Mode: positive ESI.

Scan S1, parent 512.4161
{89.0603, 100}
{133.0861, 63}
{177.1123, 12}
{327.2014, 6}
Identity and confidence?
Likely formula C26H54O8 ([M+NH4]+, ion C26H58NO8+). Likely class: Organooxygen compounds. Confidence 0.96. It comes off at 33.8 min.
Ranked candidates for C26H54O8 [M+NH4]+: 30% Dodecylheptaglycol, CCCCCCCCCCCCOCCOCCOCCOCCOCCOCCOCCO | 70% other
Peak formulas, by exact mass: 327.2014 C14H31O8+ (C12H27N lost) | 89.0603 C4H9O2+

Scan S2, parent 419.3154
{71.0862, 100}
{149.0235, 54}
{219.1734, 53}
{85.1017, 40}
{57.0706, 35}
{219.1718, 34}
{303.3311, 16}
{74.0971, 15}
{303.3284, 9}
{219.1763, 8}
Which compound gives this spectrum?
Likely formula C26H42O4 ([M+H]+, ion C26H43O4+). Confidence 0.98. It comes off at 25.0 min.
Ranked candidates for C26H42O4 [M+H]+: 34% Maxacalcitol, C=C1C(=CC=C2CCCC3(C)C2CCC3C(C)OCCC(C)(C)O)CC(O)CC1O | 10% Diisononyl phthalate, CC(C)CCCCCCOC(=O)c1ccccc1C(=O)OCCCCCCC(C)C | 8% Octyl decyl phthalate, CCCCCCCCCCOC(=O)c1ccccc1C(=O)OCCCCCCCC | 4% Dinonyl phthalate, CCCCCCCCCOC(=O)c1ccccc1C(=O)OCCCCCCCCC | 44% other
Peak formulas, by exact mass: 149.0235 C8H5O3+ | 85.1017 C6H13+ | 71.0862 C5H11+ | 57.0706 C4H9+

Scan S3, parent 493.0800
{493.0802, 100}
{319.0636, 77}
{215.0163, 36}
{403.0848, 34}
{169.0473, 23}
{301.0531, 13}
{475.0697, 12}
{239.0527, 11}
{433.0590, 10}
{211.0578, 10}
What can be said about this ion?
Likely formula C16H22O16 ([M+Na]+, ion C16H22NaO16+). Likely class: Carboxylic acids and derivatives. Confidence 0.99. It comes off at 2.1 min.
Ranked candidates for C16H22O16 [M+Na]+: 18% O=C(O)CC(O)(CC(=O)OCC(O)C(O)COC(=O)CC(O)(CC(=O)O)C(=O)O)C(=O)O (in silico) | 3% O=C(O)CC(O)(CC(=O)OCC(O)C(CO)OC(=O)CC(O)(CC(=O)O)C(=O)O)C(=O)O (in silico) | 79% other
Peak formulas, by exact mass: 493.0802 precursor | 475.0697 C16H20NaO15+ (H2O lost) | 433.0590 C14H18NaO14+ (C2H4O2 lost) | 403.0848 C14H20NaO12+ (C2H2O4 lost) | 319.0636 C10H16NaO10+ (C6H6O6 lost) | 301.0531 C10H14NaO9+ (C6H8O7 lost) | 239.0527 C9H12NaO6+ | 215.0163 C6H8NaO7+ | 211.0578 C8H12NaO5+ | 169.0473 C6H10NaO4+

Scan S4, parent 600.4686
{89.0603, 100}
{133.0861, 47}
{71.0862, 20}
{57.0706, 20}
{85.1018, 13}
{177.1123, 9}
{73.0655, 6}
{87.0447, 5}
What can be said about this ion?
Polidocanol, C30H62O10, [M+NH4]+, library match (level 2). SMILES CCCCCCCCCCCCOCCOCCOCCOCCOCCOCCOCCOCCOCCO Chain isomers are possible. Belongs to Organooxygen compounds. It comes off at 34.1 min.
Peak formulas, by exact mass: 89.0603 C4H9O2+ | 87.0447 C4H7O2+ | 85.1018 C6H13+ | 73.0655 C4H9O+ | 71.0862 C5H11+ | 57.0706 C4H9+

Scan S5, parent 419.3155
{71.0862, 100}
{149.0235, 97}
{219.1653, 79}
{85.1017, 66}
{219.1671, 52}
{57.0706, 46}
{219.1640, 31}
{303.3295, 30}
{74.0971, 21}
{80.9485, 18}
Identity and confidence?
Likely formula C26H42O4 ([M+H]+, ion C26H43O4+). Likely class: Benzene and substituted derivatives. Confidence 0.98. It comes off at 23.4 min.
Ranked candidates for C26H42O4 [M+H]+: 34% Maxacalcitol, C=C1C(=CC=C2CCCC3(C)C2CCC3C(C)OCCC(C)(C)O)CC(O)CC1O | 12% Diisononyl phthalate, CC(C)CCCCCCOC(=O)c1ccccc1C(=O)OCCCCCCC(C)C | 10% Octyl decyl phthalate, CCCCCCCCCCOC(=O)c1ccccc1C(=O)OCCCCCCCC | 4% Dinonyl phthalate, CCCCCCCCCOC(=O)c1ccccc1C(=O)OCCCCCCCCC | 40% other
Peak formulas, by exact mass: 149.0235 C8H5O3+ | 85.1017 C6H13+ | 71.0862 C5H11+ | 57.0706 C4H9+

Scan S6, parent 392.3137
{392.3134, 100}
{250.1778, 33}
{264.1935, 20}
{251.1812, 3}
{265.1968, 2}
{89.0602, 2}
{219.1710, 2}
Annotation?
No annotation. It comes off at 31.8 min.

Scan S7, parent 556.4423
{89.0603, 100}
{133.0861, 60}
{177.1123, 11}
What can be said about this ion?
Likely formula C28H58O9 ([M+NH4]+, ion C28H62NO9+). Likely class: Organooxygen compounds. Confidence 0.96. It comes off at 33.7 min.
Ranked candidates for C28H58O9 [M+NH4]+: 62% Octaethylene glycol monododecyl ether, CCCCCCCCCCCCOCCOCCOCCOCCOCCOCCOCCOCCO | 38% other
Peak formulas, by exact mass: 89.0603 C4H9O2+

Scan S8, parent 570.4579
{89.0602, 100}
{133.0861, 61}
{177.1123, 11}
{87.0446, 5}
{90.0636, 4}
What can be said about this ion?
Likely formula C29H60O9 ([M+NH4]+, ion C29H64NO9+). Likely class: Organooxygen compounds. Confidence 0.96. It comes off at 34.8 min.
Ranked candidates for C29H60O9 [M+NH4]+: 26% CCCCCCCCCCCC(C)OCCOCCOCCOCCOCCOCCOCCOCCO | 14% CCCCCCCCCCCCCOCCOCCOCCOCCOCCOCCOCCOCCO | 4% CCCCCCCCCCC(CC)OCCOCCOCCOCCOCCOCCOCCOCCO (in silico) | 3% CCCCCCC(CCCCCC)OCCOCCOCCOCCOCCOCCOCCOCCO (in silico) | 53% other
Peak formulas, by exact mass: 89.0602 C4H9O2+ | 87.0446 C4H7O2+

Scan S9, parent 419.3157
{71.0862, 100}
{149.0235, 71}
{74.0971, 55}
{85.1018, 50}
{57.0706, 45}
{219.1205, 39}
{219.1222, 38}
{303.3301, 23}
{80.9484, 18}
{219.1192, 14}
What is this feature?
Likely formula C26H42O4 ([M+H]+, ion C26H43O4+). Likely class: Benzene and substituted derivatives. Confidence 0.95. It comes off at 29.9 min.
Ranked candidates for C26H42O4 [M+H]+: 25% Diisononyl phthalate, CC(C)CCCCCCOC(=O)c1ccccc1C(=O)OCCCCCCC(C)C | 18% Maxacalcitol, C=C1C(=CC=C2CCCC3(C)C2CCC3C(C)OCCC(C)(C)O)CC(O)CC1O | 7% Bis(3,5,5-trimethylhexyl) phthalate, CC(CCOC(=O)c1ccccc1C(=O)OCCC(C)CC(C)(C)C)CC(C)(C)C | 5% CC(C)CCCCCCCOC(=O)c1ccccc1C(=O)OCCCCCC(C)C | 3% bis(3,3,5-trimethylhexyl) benzene-1,2-dicarboxylate, CC(C)CC(C)(C)CCOC(=O)c1ccccc1C(=O)OCCC(C)(C)CC(C)C | 42% other
Peak formulas, by exact mass: 149.0235 C8H5O3+ | 85.1018 C6H13+ | 71.0862 C5H11+ | 57.0706 C4H9+

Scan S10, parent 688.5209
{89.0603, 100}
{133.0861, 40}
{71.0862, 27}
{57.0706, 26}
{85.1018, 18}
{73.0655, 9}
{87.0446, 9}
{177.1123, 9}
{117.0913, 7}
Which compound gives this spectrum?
Likely formula C34H70O12 ([M+NH4]+, ion C34H74NO12+). Confidence 0.96. It comes off at 31.9 min.
Ranked candidates for C34H70O12 [M+NH4]+: 52% CCCCCCCCCCCCOCCOCCOCCOCCOCCOCCOCCOCCOCCOCCOCCO | 48% other
Peak formulas, by exact mass: 117.0913 C6H13O2+ | 89.0603 C4H9O2+ | 87.0446 C4H7O2+ | 85.1018 C6H13+ | 73.0655 C4H9O+ | 71.0862 C5H11+ | 57.0706 C4H9+

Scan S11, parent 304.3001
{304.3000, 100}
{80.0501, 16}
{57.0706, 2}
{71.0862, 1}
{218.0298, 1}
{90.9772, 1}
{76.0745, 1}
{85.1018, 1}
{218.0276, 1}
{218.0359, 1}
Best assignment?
Cetylpyridinium, CCCCCCCCCCCCCCCC[n+]1ccccc1 or a close isomer (C21H38N, [M]+). Likely class: Pyridines and derivatives. Confidence 0.96. It comes off at 31.6 min.
Ranked candidates for C21H38N [M]+: 96% Cetylpyridinium, CCCCCCCCCCCCCCCC[n+]1ccccc1 | 4% other
Peak formulas, by exact mass: 304.3000 precursor | 85.1018 C6H13+ | 80.0501 C5H6N+ | 71.0862 C5H11+ | 57.0706 C4H9+

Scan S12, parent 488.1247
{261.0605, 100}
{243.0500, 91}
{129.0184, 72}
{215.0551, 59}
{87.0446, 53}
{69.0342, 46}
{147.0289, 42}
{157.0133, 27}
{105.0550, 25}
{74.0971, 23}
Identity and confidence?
The ion is C16H26NO16+. Likely class: Carboxylic acids and derivatives. Confidence 0.99. It comes off at 2.5 min.
Peak formulas, by exact mass: 261.0605 C10H13O8+ | 243.0500 C10H11O7+ | 215.0551 C9H11O6+ | 157.0133 C6H5O5+ | 147.0289 C5H7O5+ | 129.0184 C5H5O4+ | 105.0550 C4H9O3+ | 87.0446 C4H7O2+ | 69.0342 C4H5O+

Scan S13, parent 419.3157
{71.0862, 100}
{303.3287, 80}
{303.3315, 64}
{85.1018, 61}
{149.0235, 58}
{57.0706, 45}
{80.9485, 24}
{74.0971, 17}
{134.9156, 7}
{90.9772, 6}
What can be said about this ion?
Likely formula C26H42O4 ([M+H]+, ion C26H43O4+). Likely class: Benzene and substituted derivatives. Confidence 0.96. It comes off at 27.6 min.
Ranked candidates for C26H42O4 [M+H]+: 25% Diisononyl phthalate, CC(C)CCCCCCOC(=O)c1ccccc1C(=O)OCCCCCCC(C)C | 18% Maxacalcitol, C=C1C(=CC=C2CCCC3(C)C2CCC3C(C)OCCC(C)(C)O)CC(O)CC1O | 7% Bis(3,5,5-trimethylhexyl) phthalate, CC(CCOC(=O)c1ccccc1C(=O)OCCC(C)CC(C)(C)C)CC(C)(C)C | 5% CC(C)CCCCCCCOC(=O)c1ccccc1C(=O)OCCCCCC(C)C | 3% bis(3,3,5-trimethylhexyl) benzene-1,2-dicarboxylate, CC(C)CC(C)(C)CCOC(=O)c1ccccc1C(=O)OCCC(C)(C)CC(C)C | 42% other
Peak formulas, by exact mass: 149.0235 C8H5O3+ | 85.1018 C6H13+ | 71.0862 C5H11+ | 57.0706 C4H9+

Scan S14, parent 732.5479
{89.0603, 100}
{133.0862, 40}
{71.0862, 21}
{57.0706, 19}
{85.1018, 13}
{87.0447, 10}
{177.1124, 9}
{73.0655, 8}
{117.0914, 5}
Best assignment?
Likely formula C36H74O13 ([M+NH4]+, ion C36H78NO13+). Likely class: Organooxygen compounds. Confidence 0.98. It comes off at 32.4 min.
Ranked candidates for C36H74O13 [M+NH4]+: 55% CCCCCCCCCCCCOCCOCCOCCOCCOCCOCCOCCOCCOCCOCCOCCOCCO | 45% other
Peak formulas, by exact mass: 117.0914 C6H13O2+ | 89.0603 C4H9O2+ | 87.0447 C4H7O2+ | 85.1018 C6H13+ | 73.0655 C4H9O+ | 71.0862 C5H11+ | 57.0706 C4H9+

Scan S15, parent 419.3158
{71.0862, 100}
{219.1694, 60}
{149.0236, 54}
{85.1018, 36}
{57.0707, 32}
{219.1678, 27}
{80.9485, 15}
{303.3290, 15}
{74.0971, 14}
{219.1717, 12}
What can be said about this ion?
Likely formula C26H42O4 ([M+H]+, ion C26H43O4+). Likely class: Benzene and substituted derivatives. Confidence 0.98. It comes off at 23.9 min.
Ranked candidates for C26H42O4 [M+H]+: 34% Maxacalcitol, C=C1C(=CC=C2CCCC3(C)C2CCC3C(C)OCCC(C)(C)O)CC(O)CC1O | 8% Diisononyl phthalate, CC(C)CCCCCCOC(=O)c1ccccc1C(=O)OCCCCCCC(C)C | 6% Octyl decyl phthalate, CCCCCCCCCCOC(=O)c1ccccc1C(=O)OCCCCCCCC | 5% bis(2,6-dimethylheptyl) benzene-1,2-dicarboxylate, CC(C)CCCC(C)COC(=O)c1ccccc1C(=O)OCC(C)CCCC(C)C | 5% bis(4,6-dimethylheptyl) benzene-1,2-dicarboxylate, CC(C)CC(C)CCCOC(=O)c1ccccc1C(=O)OCCCC(C)CC(C)C | 42% other
Peak formulas, by exact mass: 149.0236 C8H5O3+ | 85.1018 C6H13+ | 71.0862 C5H11+ | 57.0707 C4H9+

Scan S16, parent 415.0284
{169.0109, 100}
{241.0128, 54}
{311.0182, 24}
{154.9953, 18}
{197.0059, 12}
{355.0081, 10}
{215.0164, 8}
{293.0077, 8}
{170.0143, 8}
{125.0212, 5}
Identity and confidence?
Unknown. It comes off at 1.6 min.

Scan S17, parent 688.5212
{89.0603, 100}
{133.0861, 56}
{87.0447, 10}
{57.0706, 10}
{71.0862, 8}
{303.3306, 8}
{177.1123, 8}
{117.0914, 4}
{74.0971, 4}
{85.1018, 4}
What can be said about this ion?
Likely formula C34H70O12 ([M+NH4]+, ion C34H74NO12+). Likely class: Organooxygen compounds. Confidence 0.93. It comes off at 34.0 min.
Ranked candidates for C34H70O12 [M+NH4]+: 30% CCCCCCCCCCCCOCCOCCOCCOCCOCCOCCOCCOCCOCCOCCOCCO | 70% other
Peak formulas, by exact mass: 117.0914 C6H13O2+ | 89.0603 C4H9O2+ | 87.0447 C4H7O2+ | 85.1018 C6H13+ | 71.0862 C5H11+ | 57.0706 C4H9+

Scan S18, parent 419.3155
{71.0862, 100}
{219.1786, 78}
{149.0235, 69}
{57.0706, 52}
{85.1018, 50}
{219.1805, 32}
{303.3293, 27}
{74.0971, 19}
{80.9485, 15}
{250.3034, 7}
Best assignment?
Likely formula C26H42O4 ([M+H]+, ion C26H43O4+). Confidence 0.99. It comes off at 22.3 min.
Ranked candidates for C26H42O4 [M+H]+: 34% Maxacalcitol, C=C1C(=CC=C2CCCC3(C)C2CCC3C(C)OCCC(C)(C)O)CC(O)CC1O | 13% Diisononyl phthalate, CC(C)CCCCCCOC(=O)c1ccccc1C(=O)OCCCCCCC(C)C | 10% Octyl decyl phthalate, CCCCCCCCCCOC(=O)c1ccccc1C(=O)OCCCCCCCC | 4% Dinonyl phthalate, CCCCCCCCCOC(=O)c1ccccc1C(=O)OCCCCCCCCC | 3% bis(4,5,5-trimethylhexyl) benzene-1,2-dicarboxylate, CC(CCCOC(=O)c1ccccc1C(=O)OCCCC(C)C(C)(C)C)C(C)(C)C | 36% other
Peak formulas, by exact mass: 149.0235 C8H5O3+ | 85.1018 C6H13+ | 71.0862 C5H11+ | 57.0706 C4H9+

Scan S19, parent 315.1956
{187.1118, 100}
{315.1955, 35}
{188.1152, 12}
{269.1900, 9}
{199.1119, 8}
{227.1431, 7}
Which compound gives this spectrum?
1,4a-dimethyl-9-oxo-7-propan-2-yl-3,4,10,10a-tetrahydro-2H-phenanthrene-1-carboxylic acid, C20H26O3, [M+H]+, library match (level 2). SMILES c1cc2c(cc1C(C)C)C(=O)CC1C(C)(C(=O)O)CCCC21C. (Lipids and lipid-like molecules > Prenol lipids). It comes off at 30.6 min.
Peak formulas, by exact mass: 315.1955 precursor | 269.1900 C19H25O+ (CH2O2 lost) | 227.1431 C16H19O+ (C4H8O2 lost) | 199.1119 C14H15O+ (C6H12O2 lost) | 187.1118 C13H15O+ (C7H12O2 lost)

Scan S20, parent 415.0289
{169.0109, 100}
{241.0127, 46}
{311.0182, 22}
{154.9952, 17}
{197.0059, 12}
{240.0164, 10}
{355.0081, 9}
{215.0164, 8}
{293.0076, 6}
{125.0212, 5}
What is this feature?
Not annotated. It comes off at 1.6 min.

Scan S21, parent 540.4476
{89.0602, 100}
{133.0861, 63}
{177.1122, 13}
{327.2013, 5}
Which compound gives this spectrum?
Likely formula C28H58O8 ([M+NH4]+, ion C28H62NO8+). Likely class: Organooxygen compounds. Confidence 0.92. It comes off at 31.8 min.
Ranked candidates for C28H58O8 [M+NH4]+: 25% CCCCCCCCCCCCCCOCCOCCOCCOCCOCCOCCOCCO | 8% CCCCCCCCCCCCC(C)OCCOCCOCCOCCOCCOCCOCCO (in silico) | 67% other
Peak formulas, by exact mass: 327.2013 C14H31O8+

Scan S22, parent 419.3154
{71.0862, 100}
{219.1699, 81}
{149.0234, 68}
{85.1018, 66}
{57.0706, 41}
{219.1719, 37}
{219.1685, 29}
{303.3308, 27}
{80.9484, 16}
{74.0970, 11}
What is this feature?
Likely formula C26H42O4 ([M+H]+, ion C26H43O4+). Likely class: Benzene and substituted derivatives. Confidence 0.97. It comes off at 25.5 min.
Ranked candidates for C26H42O4 [M+H]+: 34% Maxacalcitol, C=C1C(=CC=C2CCCC3(C)C2CCC3C(C)OCCC(C)(C)O)CC(O)CC1O | 11% Octyl decyl phthalate, CCCCCCCCCCOC(=O)c1ccccc1C(=O)OCCCCCCCC | 11% Diisononyl phthalate, CC(C)CCCCCCOC(=O)c1ccccc1C(=O)OCCCCCCC(C)C | 4% Dinonyl phthalate, CCCCCCCCCOC(=O)c1ccccc1C(=O)OCCCCCCCCC | 3% bis(2-ethylheptyl) benzene-1,2-dicarboxylate, CCCCCC(CC)COC(=O)c1ccccc1C(=O)OCC(CC)CCCCC | 37% other
Peak formulas, by exact mass: 149.0234 C8H5O3+ | 85.1018 C6H13+ | 71.0862 C5H11+ | 57.0706 C4H9+

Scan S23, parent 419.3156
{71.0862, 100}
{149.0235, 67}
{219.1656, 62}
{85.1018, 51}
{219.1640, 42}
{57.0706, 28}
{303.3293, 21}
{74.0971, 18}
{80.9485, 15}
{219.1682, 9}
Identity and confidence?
Likely formula C26H42O4 ([M+H]+, ion C26H43O4+). Likely class: Benzene and substituted derivatives. Confidence 0.96. It comes off at 26.5 min.
Ranked candidates for C26H42O4 [M+H]+: 43% Maxacalcitol, C=C1C(=CC=C2CCCC3(C)C2CCC3C(C)OCCC(C)(C)O)CC(O)CC1O | 10% Diisononyl phthalate, CC(C)CCCCCCOC(=O)c1ccccc1C(=O)OCCCCCCC(C)C | 9% Octyl decyl phthalate, CCCCCCCCCCOC(=O)c1ccccc1C(=O)OCCCCCCCC | 3% Dinonyl phthalate, CCCCCCCCCOC(=O)c1ccccc1C(=O)OCCCCCCCCC | 35% other
Peak formulas, by exact mass: 149.0235 C8H5O3+ | 85.1018 C6H13+ | 71.0862 C5H11+ | 57.0706 C4H9+

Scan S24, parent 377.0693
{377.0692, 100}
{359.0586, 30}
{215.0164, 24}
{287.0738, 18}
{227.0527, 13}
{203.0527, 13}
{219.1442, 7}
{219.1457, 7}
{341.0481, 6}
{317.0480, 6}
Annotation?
Likely formula C12H18O12 ([M+Na]+, ion C12H18NaO12+). Confidence 0.93. It comes off at 1.5 min.
Ranked candidates for C12H18O12 [M+Na]+: 25% O=CC(O)C(O)C(O)C(O)COC(=O)CC(O)(CC(=O)O)C(=O)O | 7% O=C(O)CC(O)(CC(=O)OCC1OC(O)C(O)C(O)C1O)C(=O)O (in silico) | 68% other
Peak formulas, by exact mass: 377.0692 precursor | 359.0586 C12H16NaO11+ (H2O lost) | 317.0480 C10H14NaO10+ (C2H4O2 lost) | 287.0738 C10H16NaO8+ (C2H2O4 lost) | 227.0527 C8H12NaO6+ (C4H6O6 lost) | 215.0164 C6H8NaO7+ (C6H10O5 lost) | 203.0527 C6H12NaO6+ (C6H6O6 lost)

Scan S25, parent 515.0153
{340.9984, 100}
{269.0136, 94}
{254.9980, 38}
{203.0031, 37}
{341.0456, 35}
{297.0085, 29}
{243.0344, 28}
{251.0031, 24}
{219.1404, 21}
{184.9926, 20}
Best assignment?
No confident match or formula. It comes off at 2.6 min.

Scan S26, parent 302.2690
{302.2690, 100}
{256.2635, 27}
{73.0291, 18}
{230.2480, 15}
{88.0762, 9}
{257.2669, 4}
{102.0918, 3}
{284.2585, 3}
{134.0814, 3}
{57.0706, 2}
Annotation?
Likely formula C17H35NO3 ([M+H]+, ion C17H36NO3+). Confidence 0.75. It comes off at 29.4 min.
Peak formulas, by exact mass: 302.2690 precursor | 284.2585 C17H34NO2+ (H2O lost) | 256.2635 C16H34NO+ (CH2O2 lost) | 230.2480 C14H32NO+ (C3H4O2 lost) | 134.0814 C5H12NO3+ (C12H24 lost) | 102.0918 C5H12NO+ | 88.0762 C4H10NO+ | 73.0291 C3H5O2+ | 57.0706 C4H9+

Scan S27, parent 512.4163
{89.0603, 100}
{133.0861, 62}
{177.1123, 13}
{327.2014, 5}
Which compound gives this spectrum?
Likely formula C26H54O8 ([M+NH4]+, ion C26H58NO8+). Likely class: Organooxygen compounds. Confidence 0.95. It comes off at 33.2 min.
Ranked candidates for C26H54O8 [M+NH4]+: 30% Dodecylheptaglycol, CCCCCCCCCCCCOCCOCCOCCOCCOCCOCCOCCO | 70% other
Peak formulas, by exact mass: 327.2014 C14H31O8+ (C12H27N lost) | 89.0603 C4H9O2+

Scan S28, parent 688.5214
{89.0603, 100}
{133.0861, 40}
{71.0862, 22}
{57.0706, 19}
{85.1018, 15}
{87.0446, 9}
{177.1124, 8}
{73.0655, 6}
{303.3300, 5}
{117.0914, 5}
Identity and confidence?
Likely formula C34H70O12 ([M+NH4]+, ion C34H74NO12+). Confidence 0.96. It comes off at 32.5 min.
Ranked candidates for C34H70O12 [M+NH4]+: 52% CCCCCCCCCCCCOCCOCCOCCOCCOCCOCCOCCOCCOCCOCCOCCO | 48% other
Peak formulas, by exact mass: 117.0914 C6H13O2+ | 89.0603 C4H9O2+ | 87.0446 C4H7O2+ | 85.1018 C6H13+ | 73.0655 C4H9O+ | 71.0862 C5H11+ | 57.0706 C4H9+

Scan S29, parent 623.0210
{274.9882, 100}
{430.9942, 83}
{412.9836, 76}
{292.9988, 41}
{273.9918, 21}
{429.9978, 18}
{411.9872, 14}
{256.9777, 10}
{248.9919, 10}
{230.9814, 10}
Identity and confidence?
Unassigned. It comes off at 1.7 min.

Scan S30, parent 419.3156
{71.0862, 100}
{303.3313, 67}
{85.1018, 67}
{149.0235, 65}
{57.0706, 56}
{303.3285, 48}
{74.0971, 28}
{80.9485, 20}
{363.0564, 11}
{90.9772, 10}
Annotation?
Likely formula C26H42O4 ([M+H]+, ion C26H43O4+). Likely class: Benzene and substituted derivatives. Confidence 0.95. It comes off at 28.3 min.
Ranked candidates for C26H42O4 [M+H]+: 25% Diisononyl phthalate, CC(C)CCCCCCOC(=O)c1ccccc1C(=O)OCCCCCCC(C)C | 18% Maxacalcitol, C=C1C(=CC=C2CCCC3(C)C2CCC3C(C)OCCC(C)(C)O)CC(O)CC1O | 7% Bis(3,5,5-trimethylhexyl) phthalate, CC(CCOC(=O)c1ccccc1C(=O)OCCC(C)CC(C)(C)C)CC(C)(C)C | 5% CC(C)CCCCCCCOC(=O)c1ccccc1C(=O)OCCCCCC(C)C | 3% bis(3,3,5-trimethylhexyl) benzene-1,2-dicarboxylate, CC(C)CC(C)(C)CCOC(=O)c1ccccc1C(=O)OCCC(C)(C)CC(C)C | 42% other
Peak formulas, by exact mass: 149.0235 C8H5O3+ | 85.1018 C6H13+ | 71.0862 C5H11+ | 57.0706 C4H9+

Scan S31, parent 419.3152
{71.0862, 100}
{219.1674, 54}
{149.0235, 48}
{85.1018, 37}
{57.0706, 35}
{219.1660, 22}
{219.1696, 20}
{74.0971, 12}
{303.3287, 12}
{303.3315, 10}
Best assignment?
Likely formula C26H42O4 ([M+H]+, ion C26H43O4+). Likely class: Benzene and substituted derivatives. Confidence 0.98. It comes off at 26.0 min.
Ranked candidates for C26H42O4 [M+H]+: 34% Maxacalcitol, C=C1C(=CC=C2CCCC3(C)C2CCC3C(C)OCCC(C)(C)O)CC(O)CC1O | 10% Diisononyl phthalate, CC(C)CCCCCCOC(=O)c1ccccc1C(=O)OCCCCCCC(C)C | 7% Octyl decyl phthalate, CCCCCCCCCCOC(=O)c1ccccc1C(=O)OCCCCCCCC | 4% Dinonyl phthalate, CCCCCCCCCOC(=O)c1ccccc1C(=O)OCCCCCCCCC | 45% other
Peak formulas, by exact mass: 149.0235 C8H5O3+ | 85.1018 C6H13+ | 71.0862 C5H11+ | 57.0706 C4H9+

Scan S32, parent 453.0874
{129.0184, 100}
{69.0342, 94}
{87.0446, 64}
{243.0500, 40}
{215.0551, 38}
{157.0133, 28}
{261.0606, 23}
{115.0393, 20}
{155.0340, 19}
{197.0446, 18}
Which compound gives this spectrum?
Likely formula C16H20O15 ([M+H]+, ion C16H21O15+). Confidence 0.81. It comes off at 2.2 min.
Peak formulas, by exact mass: 261.0606 C10H13O8+ (C6H8O7 lost) | 243.0500 C10H11O7+ | 215.0551 C9H11O6+ | 197.0446 C9H9O5+ | 157.0133 C6H5O5+ | 155.0340 C7H7O4+ | 129.0184 C5H5O4+ | 115.0393 C5H7O3+ | 87.0446 C4H7O2+ | 69.0342 C4H5O+

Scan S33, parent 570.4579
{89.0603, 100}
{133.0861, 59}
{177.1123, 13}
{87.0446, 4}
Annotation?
Likely formula C29H60O9 ([M+NH4]+, ion C29H64NO9+). Likely class: Organooxygen compounds. Confidence 0.96. It comes off at 34.8 min.
Ranked candidates for C29H60O9 [M+NH4]+: 26% CCCCCCCCCCCC(C)OCCOCCOCCOCCOCCOCCOCCOCCO | 14% CCCCCCCCCCCCCOCCOCCOCCOCCOCCOCCOCCOCCO | 4% CCCCCCCCCCC(CC)OCCOCCOCCOCCOCCOCCOCCOCCO (in silico) | 3% CCCCCCC(CCCCCC)OCCOCCOCCOCCOCCOCCOCCOCCO (in silico) | 53% other
Peak formulas, by exact mass: 89.0603 C4H9O2+ | 87.0446 C4H7O2+

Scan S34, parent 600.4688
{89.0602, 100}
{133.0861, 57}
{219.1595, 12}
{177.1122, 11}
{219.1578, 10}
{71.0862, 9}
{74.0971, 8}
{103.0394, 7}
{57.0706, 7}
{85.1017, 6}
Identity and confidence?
The ion is C30H66NO10+. Likely class: Organooxygen compounds. Confidence 0.99. It comes off at 32.7 min.
Peak formulas, by exact mass: 219.1595 C11H23O4+ | 103.0394 C4H7O3+ | 89.0602 C4H9O2+ | 85.1017 C6H13+ | 71.0862 C5H11+ | 57.0706 C4H9+

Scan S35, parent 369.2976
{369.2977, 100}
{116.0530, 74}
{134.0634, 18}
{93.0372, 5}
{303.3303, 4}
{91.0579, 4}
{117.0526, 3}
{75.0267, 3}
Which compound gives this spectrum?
No annotation. It comes off at 34.5 min.

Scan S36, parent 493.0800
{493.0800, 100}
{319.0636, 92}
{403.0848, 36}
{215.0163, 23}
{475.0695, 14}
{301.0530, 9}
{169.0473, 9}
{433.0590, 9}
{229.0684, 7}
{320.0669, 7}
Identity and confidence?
Likely formula C16H22O16 ([M+Na]+, ion C16H22NaO16+). Likely class: Carboxylic acids and derivatives. Confidence 0.99. It comes off at 2.5 min.
Ranked candidates for C16H22O16 [M+Na]+: 18% O=C(O)CC(O)(CC(=O)OCC(O)C(O)COC(=O)CC(O)(CC(=O)O)C(=O)O)C(=O)O (in silico) | 3% O=C(O)CC(O)(CC(=O)OCC(O)C(CO)OC(=O)CC(O)(CC(=O)O)C(=O)O)C(=O)O (in silico) | 79% other
Peak formulas, by exact mass: 493.0800 precursor | 475.0695 C16H20NaO15+ (H2O lost) | 433.0590 C14H18NaO14+ (C2H4O2 lost) | 403.0848 C14H20NaO12+ (C2H2O4 lost) | 319.0636 C10H16NaO10+ (C6H6O6 lost) | 301.0530 C10H14NaO9+ (C6H8O7 lost) | 229.0684 C8H14NaO6+ | 215.0163 C6H8NaO7+ | 169.0473 C6H10NaO4+

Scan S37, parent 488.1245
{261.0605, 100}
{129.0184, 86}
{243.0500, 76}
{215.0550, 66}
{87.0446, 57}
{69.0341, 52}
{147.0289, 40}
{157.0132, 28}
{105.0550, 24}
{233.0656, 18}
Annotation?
The ion is C16H26NO16+. Likely class: Carboxylic acids and derivatives. Confidence 0.99. It comes off at 2.2 min.
Peak formulas, by exact mass: 261.0605 C10H13O8+ | 243.0500 C10H11O7+ | 233.0656 C9H13O7+ | 215.0550 C9H11O6+ | 157.0132 C6H5O5+ | 147.0289 C5H7O5+ | 129.0184 C5H5O4+ | 105.0550 C4H9O3+ | 87.0446 C4H7O2+ | 69.0341 C4H5O+

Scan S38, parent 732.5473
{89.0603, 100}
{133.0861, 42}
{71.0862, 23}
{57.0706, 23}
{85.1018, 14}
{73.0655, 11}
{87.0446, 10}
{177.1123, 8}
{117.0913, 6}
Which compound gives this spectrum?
Likely formula C36H74O13 ([M+NH4]+, ion C36H78NO13+). Likely class: Organooxygen compounds. Confidence 0.98. It comes off at 32.2 min.
Ranked candidates for C36H74O13 [M+NH4]+: 55% CCCCCCCCCCCCOCCOCCOCCOCCOCCOCCOCCOCCOCCOCCOCCOCCO | 45% other
Peak formulas, by exact mass: 117.0913 C6H13O2+ | 89.0603 C4H9O2+ | 87.0446 C4H7O2+ | 85.1018 C6H13+ | 73.0655 C4H9O+ | 71.0862 C5H11+ | 57.0706 C4H9+

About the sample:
MS platform: Q Exactive HF
Sample: run type: blank
Project: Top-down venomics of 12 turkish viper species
Tags: Venom, Top-down proteomics, Top-down venomics
Accession: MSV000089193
